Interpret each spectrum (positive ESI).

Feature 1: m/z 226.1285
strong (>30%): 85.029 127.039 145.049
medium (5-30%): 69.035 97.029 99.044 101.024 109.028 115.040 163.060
Ion C8H20NO6+, likely [M+NH4]+ of C8H16O6; structure open. Class: Organooxygen compounds. Confidence 0.99. Retention time: 26 s.
Peak formulas, by exact mass: 163.060 C6H11O5+ (loss of C2H9NO); 145.049 C6H9O4+ (loss of C2H11NO2); 127.039 C6H7O3+ (loss of C2H13NO3); 115.040 C5H7O3+ (loss of C3H13NO3); 109.028 C6H5O2+ (loss of C2H15NO4); 101.024 C4H5O3+ (loss of C4H15NO3); 99.044 C5H7O2+ (loss of C3H13NO4); 97.029 C5H5O2+ (loss of C3H15NO4); 85.029 C4H5O2+ (loss of C4H15NO4)
Chance of each structure for C8H16O6 [M+NH4]+: Eleutheroside C, CCOC1OC(CO)C(O)C(O)C1O (45%); Ethyl beta-d-galactofuranoside, CCOC1OC(C(O)CO)C(O)C1O (13%); something else (42%)

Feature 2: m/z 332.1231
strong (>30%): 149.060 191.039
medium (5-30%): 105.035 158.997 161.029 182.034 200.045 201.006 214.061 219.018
Unassigned. Retention time: 27 s.

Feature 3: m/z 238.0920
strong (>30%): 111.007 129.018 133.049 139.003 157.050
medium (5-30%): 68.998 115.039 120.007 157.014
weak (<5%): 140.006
Ion C8H16NO7+, likely [M+NH4]+ of C8H12O7; structure open. Class: Carboxylic acids and derivatives. Confidence 0.99. Retention time: 47 s.
Peak formulas, by exact mass: 157.050 C7H9O4+ (loss of CH7NO3); 157.014 C6H5O5+ (loss of C2H11NO2); 133.049 C5H9O4+ (loss of C3H7NO3); 129.018 C5H5O4+ (loss of C3H11NO3); 115.039 C5H7O3+ (loss of C3H9NO4); 111.007 C5H3O3+ (loss of C3H13NO4); 68.998 C3HO2+ (loss of C5H15NO5)
Chance of each structure for C8H12O7 [M+NH4]+: 2-(2-ethoxy-2-oxoethyl)-2-hydroxybutanedioic acid, CCOC(=O)CC(O)(CC(=O)O)C(=O)O (24%); 3-ethoxycarbonyl-3-hydroxypentanedioic acid, CCOC(=O)C(O)(CC(=O)O)CC(=O)O (6%); something else (70%)

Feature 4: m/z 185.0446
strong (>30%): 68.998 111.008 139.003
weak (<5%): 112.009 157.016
Composition C8H9O5+; not identified further. Confidence 1.00. Retention time: 48 s.
Peak formulas, by exact mass: 111.008 C5H3O3+ (loss of C3H6O2); 68.998 C3HO2+ (loss of C5H8O3)

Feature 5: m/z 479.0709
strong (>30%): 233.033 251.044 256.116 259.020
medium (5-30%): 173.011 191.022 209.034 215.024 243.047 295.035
Unknown. Retention time: 52 s.

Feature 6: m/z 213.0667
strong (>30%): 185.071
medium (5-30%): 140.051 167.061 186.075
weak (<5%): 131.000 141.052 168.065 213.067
Ion C12H9N2O2+, likely [M+H]+ of C12H8N2O2; structure open. Confidence 1.00. Retention time: 174 s.
Peak formulas, by exact mass: 213.067 precursor; 185.071 C11H9N2O+ (loss of CO); 167.061 C11H7N2+ (loss of CH2O2)
Chance of each structure for C12H8N2O2 [M+H]+: 9H-pyrido[3,4-b]indole-3-carboxylic acid, O=C(O)c1cc2c(cn1)[nH]c1ccccc12 (24%); 1,6-Phenazinediol, O=c1cccc2[nH]c3c(O)cccc3nc1-2 (5%); something else (71%)

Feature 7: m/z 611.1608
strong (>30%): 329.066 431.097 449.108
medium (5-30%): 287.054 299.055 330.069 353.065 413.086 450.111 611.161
[M+H]+ of C27H30O16; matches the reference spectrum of O=c1cc(-c2ccc(O)c(O)c2)oc2c(C3OC(CO)C(O)C(O)C3OC3OC(CO)C(O)C(O)C3O)c(O)cc(O)c12. The isomer Meloside L (O=c1cc(-c2ccc(O)c(O)c2)oc2cc(O)c(C3OC(CO)C(O)C(O)C3OC3OC(CO)C(O)C(O)C3O)c(O)c12) fits about as well. Belongs to Phenylpropanoids and polyketides > Flavonoids. Retention time: 212 s.
Peak formulas, by exact mass: 611.161 precursor; 449.108 C21H21O11+ (loss of C6H10O5); 431.097 C21H19O10+ (loss of C6H12O6); 413.086 C21H17O9+ (loss of C6H14O7); 353.065 C19H13O7+; 329.066 C17H13O7+; 299.055 C16H11O6+; 287.054 C15H11O6+

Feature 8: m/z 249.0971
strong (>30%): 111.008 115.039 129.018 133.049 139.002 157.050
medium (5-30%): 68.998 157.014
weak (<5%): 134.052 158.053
Ion C10H17O7+, likely [M+H]+ of C10H16O7; structure open. Class: Carboxylic acids and derivatives. Confidence 1.00. Retention time: 216 s.
Peak formulas, by exact mass: 157.050 C7H9O4+ (loss of C3H8O3); 133.049 C5H9O4+ (loss of C5H8O3); 129.018 C5H5O4+ (loss of C5H12O3); 115.039 C5H7O3+ (loss of C5H10O4); 111.008 C5H3O3+ (loss of C5H14O4); 68.998 C3HO2+ (loss of C7H16O5)
Chance of each structure for C10H16O7 [M+H]+: 5-ethoxy-3-ethoxycarbonyl-3-hydroxy-5-oxopentanoic acid, CCOC(=O)CC(O)(CC(=O)O)C(=O)OCC (18%); CCOC(=O)CC(O)(CC(=O)OCC)C(=O)O (12%); 2-ethoxy-2-(2-ethoxy-2-oxoethyl)butanedioic acid, CCOC(=O)CC(CC(=O)O)(OCC)C(=O)O (3%); something else (67%)

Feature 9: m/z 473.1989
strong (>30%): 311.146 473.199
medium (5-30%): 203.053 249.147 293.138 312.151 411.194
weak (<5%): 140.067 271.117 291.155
Ion C20H34NaO11+, likely [M+Na]+ of C20H34O11; structure open. Confidence 0.97. Retention time: 229 s.
Peak formulas, by exact mass: 473.199 precursor; 311.146 C14H24NaO6+ (loss of C6H10O5); 293.138 C14H22NaO5+ (loss of C6H12O6); 203.053 C6H12NaO6+
Chance of each structure for C20H34O11 [M+Na]+: CC(CC=CCC(C)C(CC(=O)O)OC1OC(CO)C(O)C(O)C1O)C(O)CC(=O)O (10%); something else (90%)

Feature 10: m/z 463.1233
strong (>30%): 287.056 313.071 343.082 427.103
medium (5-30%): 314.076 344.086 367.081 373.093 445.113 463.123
Level 3: C22H22O11 | [M+H]+ | Scoparin or isomer | COc1cc(-c2cc(=O)c3c(O)cc(O)c(C4OC(CO)C(O)C(O)C4O)c3o2)ccc1O Could also be Isoscoparin (COc1cc(-c2cc(=O)c3c(O)c(C4OC(CO)C(O)C(O)C4O)c(O)cc3o2)ccc1O). (Phenylpropanoids and polyketides > Flavonoids). Retention time: 231 s.
Peak formulas, by exact mass: 463.123 precursor; 445.113 C22H21O10+ (loss of H2O); 427.103 C22H19O9+ (loss of 2 H2O); 373.093 C19H17O8+ (loss of C3H6O3); 367.081 C20H15O7+ (loss of C2H8O4); 343.082 C18H15O7+ (loss of C4H8O4); 313.071 C17H13O6+ (loss of C5H10O5)

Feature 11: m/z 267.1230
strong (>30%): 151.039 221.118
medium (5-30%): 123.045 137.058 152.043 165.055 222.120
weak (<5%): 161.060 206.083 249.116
Ion C14H19O5+, likely [M+H]+ of C14H18O5; structure open. Confidence 0.99. Retention time: 240 s.
Peak formulas, by exact mass: 221.118 C13H17O3+ (loss of CH2O2); 165.055 C9H9O3+ (loss of C5H10O2); 161.060 C10H9O2+ (loss of C4H10O3); 151.039 C8H7O3+ (loss of C6H12O2)
Chance of each structure for C14H18O5 [M+H]+: 2-(2-hexanoyl-3,5-dihydroxyphenyl)acetic acid, CCCCCC(=O)c1c(O)cc(O)cc1CC(=O)O (in silico) (11%); something else (89%)

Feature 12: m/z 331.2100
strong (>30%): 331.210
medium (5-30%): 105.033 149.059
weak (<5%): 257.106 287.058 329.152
Unassigned. Retention time: 255 s.

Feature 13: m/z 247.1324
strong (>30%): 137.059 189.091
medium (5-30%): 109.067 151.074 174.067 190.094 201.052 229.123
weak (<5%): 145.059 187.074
Composition C15H19O3+; not identified further. Confidence 0.99. Retention time: 263 s.
Peak formulas, by exact mass: 229.123 C15H17O2+ (loss of H2O); 189.091 C12H13O2+ (loss of C3H6O); 187.074 C12H11O2+ (loss of C3H8O); 174.067 C11H10O2+•
Chance of each structure for C15H20O4 [M+H-H2O]+: Gamma-CEHC, Cc1c(O)cc2c(c1C)OC(C)(CCC(=O)O)CC2 (30%); something else (70%)

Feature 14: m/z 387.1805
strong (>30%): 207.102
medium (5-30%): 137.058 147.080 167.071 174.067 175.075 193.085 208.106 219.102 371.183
Composition C22H27O6+; not identified further. Confidence 1.00. Retention time: 286 s.
Peak formulas, by exact mass: 219.102 C13H15O3+ (loss of C9H12O3); 207.102 C12H15O3+ (loss of C10H12O3); 193.085 C11H13O3+ (loss of C11H14O3); 175.075 C11H11O2+; 167.071 C9H11O3+; 147.080 C10H11O+

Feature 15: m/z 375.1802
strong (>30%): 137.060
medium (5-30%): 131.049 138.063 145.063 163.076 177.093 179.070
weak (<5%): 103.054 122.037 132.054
Putatively Hexahydrocurcumin (C21H26O6, [M+H]+): COc1cc(CCC(=O)CC(O)CCc2ccc(O)c(OC)c2)ccc1O. Class: Diarylheptanoids. Retention time: 289 s.
Peak formulas, by exact mass: 179.070 C10H11O3+ (loss of C11H16O3); 163.076 C10H11O2+; 137.060 C8H9O2+ (*Cc1ccc(O)c(OC)c1); 131.049 C9H7O+

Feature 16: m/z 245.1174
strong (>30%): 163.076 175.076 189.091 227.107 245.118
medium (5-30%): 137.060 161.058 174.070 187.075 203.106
Composition C15H17O3+; not identified further. Confidence 0.98. Retention time: 306 s.
Peak formulas, by exact mass: 245.118 precursor; 227.107 C15H15O2+ (loss of H2O); 203.106 C13H15O2+ (loss of C2H2O); 189.091 C12H13O2+ (loss of C3H4O); 187.075 C12H11O2+ (loss of C3H6O); 175.076 C11H11O2+ (loss of C4H6O); 163.076 C10H11O2+ (loss of C5H6O); 137.060 C8H9O2+ (loss of C7H8O)

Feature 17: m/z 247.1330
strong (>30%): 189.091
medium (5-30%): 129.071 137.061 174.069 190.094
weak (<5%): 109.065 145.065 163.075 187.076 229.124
Composition C15H19O3+; not identified further. Confidence 0.99. Retention time: 317 s.
Peak formulas, by exact mass: 189.091 C12H13O2+ (loss of C3H6O); 137.061 C8H9O2+ (loss of C7H10O); 129.071 C10H9+ (loss of C5H10O3); 109.065 C7H9O+ (loss of C8H10O2)

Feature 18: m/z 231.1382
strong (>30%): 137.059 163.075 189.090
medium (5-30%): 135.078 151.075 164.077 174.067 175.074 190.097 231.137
Composition C15H19O2+; not identified further. Confidence 0.99. Retention time: 321 s.
Peak formulas, by exact mass: 231.137 precursor; 189.090 C12H13O2+ (loss of C3H6); 174.067 C11H10O2+•; 163.075 C10H11O2+ (loss of C5H8); 151.075 C9H11O2+ (loss of C6H8); 137.059 C8H9O2+ (loss of C7H10)

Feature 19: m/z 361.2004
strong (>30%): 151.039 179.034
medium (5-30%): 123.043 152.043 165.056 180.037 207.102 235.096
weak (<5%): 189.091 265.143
Composition C21H29O5+; not identified further. Confidence 0.94. Retention time: 329 s.
Peak formulas, by exact mass: 265.143 C15H21O4+ (loss of C6H8O); 235.096 C13H15O4+ (loss of C8H14O); 207.102 C12H15O3+ (loss of C9H14O2); 189.091 C12H13O2+ (loss of C9H16O3); 179.034 C9H7O4+ (loss of C12H22O); 165.056 C9H9O3+ (loss of C12H20O2); 151.039 C8H7O3+; 123.043 C7H7O2+

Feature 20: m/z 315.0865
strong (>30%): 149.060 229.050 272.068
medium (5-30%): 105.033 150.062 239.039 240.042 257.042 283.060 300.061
Composition C17H15O6+; not identified further. Confidence 0.96. Retention time: 335 s.
Peak formulas, by exact mass: 283.060 C16H11O5+ (loss of CH4O); 272.068 C15H12O5+•; 240.042 C14H8O4+•; 229.050 C13H9O4+ (loss of C4H6O2); 149.060 C9H9O2+ (loss of C8H6O4); 105.033 C7H5O+

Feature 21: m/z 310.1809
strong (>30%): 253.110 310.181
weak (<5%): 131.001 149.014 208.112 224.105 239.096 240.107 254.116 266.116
Composition C20H24NO2+; not identified further. Confidence 0.99. Retention time: 339 s.
Peak formulas, by exact mass: 310.181 precursor; 253.110 C16H15NO2+•

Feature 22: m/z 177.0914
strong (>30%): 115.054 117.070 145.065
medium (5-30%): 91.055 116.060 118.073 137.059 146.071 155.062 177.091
Composition C11H13O2+; not identified further. Confidence 1.00. Retention time: 345 s.
Peak formulas, by exact mass: 177.091 precursor; 145.065 C10H9O+ (loss of CH4O); 117.070 C9H9+ (loss of C2H4O2); 115.054 C9H7+ (loss of C2H6O2); 91.055 C7H7+ (loss of C4H6O2)

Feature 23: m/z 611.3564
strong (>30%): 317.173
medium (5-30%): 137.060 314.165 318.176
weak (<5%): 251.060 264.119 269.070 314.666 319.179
Composition C34H52NaO8+; not identified further. Class: Phenols. Confidence 1.00. Retention time: 345 s.
Peak formulas, by exact mass: 317.173 C17H26NaO4+; 137.060 C8H9O2+

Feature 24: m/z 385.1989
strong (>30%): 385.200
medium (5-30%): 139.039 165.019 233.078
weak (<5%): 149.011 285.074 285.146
Composition C21H30NaO5+; not identified further. Confidence 0.90. Retention time: 356 s.
Peak formulas, by exact mass: 385.200 precursor; 285.146 C16H22NaO3+ (loss of C5H8O2); 285.074 C14H14NaO5+ (loss of C7H16); 233.078 C11H14NaO4+ (loss of C10H16O); 165.019 C8H5O4+; 139.039 C7H7O3+

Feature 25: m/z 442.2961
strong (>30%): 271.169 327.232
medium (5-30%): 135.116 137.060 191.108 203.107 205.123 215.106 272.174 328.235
Composition C27H40NO4+; not identified further. Confidence 0.97. Retention time: 361 s.
Peak formulas, by exact mass: 327.232 C22H31O2+ (loss of C5H9NO2); 271.169 C18H23O2+ (loss of C9H17NO2); 215.106 C14H15O2+; 205.123 C13H17O2+; 203.107 C13H15O2+; 137.060 C8H9O2+; 135.116 C10H15+

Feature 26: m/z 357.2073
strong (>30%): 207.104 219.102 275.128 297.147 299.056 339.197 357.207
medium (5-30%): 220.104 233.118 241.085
Composition C22H29O4+; not identified further. Confidence 0.92. Retention time: 369 s.
Peak formulas, by exact mass: 357.207 precursor; 339.197 C22H27O3+ (loss of H2O); 275.128 C16H19O4+ (loss of C6H10); 241.085 C15H13O3+ (loss of C7H16O); 233.118 C14H17O3+ (loss of C8H12O); 219.102 C13H15O3+ (loss of C9H14O)

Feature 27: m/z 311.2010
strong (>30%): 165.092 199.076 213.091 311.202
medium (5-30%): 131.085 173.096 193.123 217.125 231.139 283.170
Best ion formula, uncertain: C21H27O2+. Confidence 0.67. Retention time: 375 s.
Peak formulas, by exact mass: 311.202 precursor; 283.170 C19H23O2+ (loss of C2H4); 231.139 C15H19O2+ (loss of C6H8); 213.091 C14H13O2+ (loss of C7H14); 199.076 C13H11O2+ (loss of C8H16); 193.123 C12H17O2+ (loss of C9H10); 173.096 C12H13O+ (loss of C9H14O); 165.092 C10H13O2+ (loss of C11H14); 131.085 C10H11+ (loss of C11H16O2)

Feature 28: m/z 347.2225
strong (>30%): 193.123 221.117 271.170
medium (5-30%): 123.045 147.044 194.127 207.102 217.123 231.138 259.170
Ion C21H31O4+, likely [M+H]+ of C21H30O4; structure open. Confidence 0.92. Retention time: 380 s.
Peak formulas, by exact mass: 271.170 C18H23O2+ (loss of C3H8O2); 259.170 C17H23O2+ (loss of C4H8O2); 231.138 C15H19O2+ (loss of C6H12O2); 221.117 C13H17O3+ (loss of C8H14O); 217.123 C14H17O2+ (loss of C7H14O2); 207.102 C12H15O3+ (loss of C9H16O); 193.123 C12H17O2+ (loss of C9H14O2); 147.044 C9H7O2+; 123.045 C7H7O2+
Chance of each structure for C21H30O4 [M+H]+: Cannabimovone, C=C(C)C1CC(C(C)=O)C(O)C1c1c(O)cc(CCCCC)cc1O (18%); CCCCCc1cc(O)c2c(c1)OC(C)(C)C1CCC(OCO)=CC21 (13%); Cannabitriol, CCCCCc1cc(O)c2c(c1)OC(C)(C)C1=C2C(O)C(C)(O)CC1 (10%); CCCCCc1cc(O)c2c(c1)OC(C)(C)C1=C2CC(C)(O)C(O)C1 (3%); something else (56%)

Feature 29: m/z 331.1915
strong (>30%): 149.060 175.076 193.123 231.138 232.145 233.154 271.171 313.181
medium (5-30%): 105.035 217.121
Composition C20H27O4+; not identified further. Confidence 0.99. Retention time: 382 s.
Peak formulas, by exact mass: 313.181 C20H25O3+ (loss of H2O); 271.171 C18H23O2+ (loss of C2H4O2); 233.154 C15H21O2+ (loss of C5H6O2); 232.145 C15H20O2+•; 231.138 C15H19O2+ (loss of C5H8O2); 217.121 C14H17O2+ (loss of C6H10O2); 193.123 C12H17O2+ (loss of C8H10O2); 175.076 C11H11O2+ (loss of C9H16O2); 149.060 C9H9O2+ (loss of C11H18O2)

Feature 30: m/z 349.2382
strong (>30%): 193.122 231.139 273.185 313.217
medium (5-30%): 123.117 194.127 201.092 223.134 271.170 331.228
Ion C21H33O4+, likely [M+H]+ of C21H32O4; structure open. Confidence 0.94. Retention time: 384 s.
Peak formulas, by exact mass: 331.228 C21H31O3+ (loss of H2O); 313.217 C21H29O2+ (loss of 2 H2O); 273.185 C18H25O2+ (loss of C3H8O2); 271.170 C18H23O2+ (loss of C3H10O2); 231.139 C15H19O2+ (loss of C6H14O2); 223.134 C13H19O3+ (loss of C8H14O); 193.122 C12H17O2+ (loss of C9H16O2); 123.117 C9H15+
Chance of each structure for C21H32O4 [M+H]+: Cannabiripsol, CCCCCc1cc(O)c2c(c1)OC(C)(C)C1CCC(C)(O)C(O)C21 (26%); CCCCCc1cc(O)c2c(c1)OC(C)(CCC(O)C(C)(C)O)C=C2 (6%); something else (68%)

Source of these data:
Source given for the study: food metagenome
Mass spectrometer: maXis
Study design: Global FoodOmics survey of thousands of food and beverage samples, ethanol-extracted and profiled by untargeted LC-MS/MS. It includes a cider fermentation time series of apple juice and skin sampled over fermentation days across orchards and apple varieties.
Sample: material: beverage; method: C18 reverse phase, positive ESI, maXis Impact HD; extract: ethanol-water
Study: GFOP - Food - Plate1-26;28
Keywords: Food, Global FoodOmics, GFOP, Beverage
